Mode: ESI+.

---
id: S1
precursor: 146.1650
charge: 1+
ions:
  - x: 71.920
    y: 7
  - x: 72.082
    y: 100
    assignment: "C4H10N+ (*CCCCN)"
  - x: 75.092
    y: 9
    assignment: "C3H11N2+ (C4H9N lost)"
  - x: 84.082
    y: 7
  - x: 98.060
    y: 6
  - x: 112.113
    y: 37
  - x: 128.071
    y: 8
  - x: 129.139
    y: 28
    assignment: "C7H17N2+ (NH3 lost)"
  - x: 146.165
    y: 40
    assignment: "C7H20N3+ precursor"
ID: [M+H]+, C7H19N3, NCCCCNCCCN, spermidine [level 2]. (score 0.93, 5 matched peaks). RT 16.4 min. CE 35.

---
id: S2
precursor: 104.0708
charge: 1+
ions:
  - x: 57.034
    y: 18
    assignment: "C3H5O+ (CH5NO lost)"
  - x: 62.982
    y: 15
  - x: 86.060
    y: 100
    assignment: "C4H8NO+ (H2O lost)"
  - x: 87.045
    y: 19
    assignment: "C4H7O2+ (NH3 lost)"
  - x: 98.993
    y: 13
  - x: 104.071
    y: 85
    assignment: "C4H10NO2+ precursor"
ID: Likely formula C4H9NO2 ([M+H]+, ion C4H10NO2+). (p = 0.98). RT 16.7 min. CE 35.

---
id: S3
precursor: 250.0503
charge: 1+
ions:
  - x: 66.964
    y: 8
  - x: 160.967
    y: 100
    assignment: "C3H6KO3S+ (C4H11NO lost)"
  - x: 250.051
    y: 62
    assignment: "C7H17KNO4S+ precursor"
ID: Ion formula C7H17KNO4S+; adduct and structure open. This ion alone may not settle the call. (p = 0.94). RT 16.8 min. CE 35.

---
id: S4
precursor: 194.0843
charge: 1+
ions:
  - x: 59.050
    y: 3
    assignment: "C3H7O+"
  - x: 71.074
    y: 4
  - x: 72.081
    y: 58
    assignment: "C4H10N+"
  - x: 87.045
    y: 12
    assignment: "C4H7O2+"
  - x: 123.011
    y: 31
    assignment: "C3H7O3S+ (C4H9N lost)"
  - x: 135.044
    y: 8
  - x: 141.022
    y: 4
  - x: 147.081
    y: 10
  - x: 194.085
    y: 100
    assignment: "C7H16NO3S+ precursor"
ID: Best ion formula, uncertain: C7H16NO3S+. (p = 0.77). RT 19.2 min. CE 35.

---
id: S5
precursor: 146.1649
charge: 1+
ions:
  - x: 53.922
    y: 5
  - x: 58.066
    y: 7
    assignment: "C3H8N+ (C4H12N2 lost)"
  - x: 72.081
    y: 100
    assignment: "C4H10N+ (*CCCCN)"
  - x: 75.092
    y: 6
    assignment: "C3H11N2+ (C4H9N lost)"
  - x: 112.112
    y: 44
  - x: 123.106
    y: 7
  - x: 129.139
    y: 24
    assignment: "C7H17N2+ (NH3 lost)"
  - x: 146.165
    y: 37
    assignment: "C7H20N3+ precursor"
ID: Neutral formula C7H19N3 ([M+H]+); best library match spermidine, SMILES NCCCCNCCCN. Class: Organonitrogen compounds. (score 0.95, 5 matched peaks). RT 19.4 min. CE 35.

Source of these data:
Source: Mus musculus
MS platform: Thermo Q Exactive Orbitrap
Health: normal pregnancy (euglycemic)
Material: fetal brain
Genotype: wild type dam
Time: embryonic day 15
Treatment: 13C-glucose infusion of dam for 3 hours
Sample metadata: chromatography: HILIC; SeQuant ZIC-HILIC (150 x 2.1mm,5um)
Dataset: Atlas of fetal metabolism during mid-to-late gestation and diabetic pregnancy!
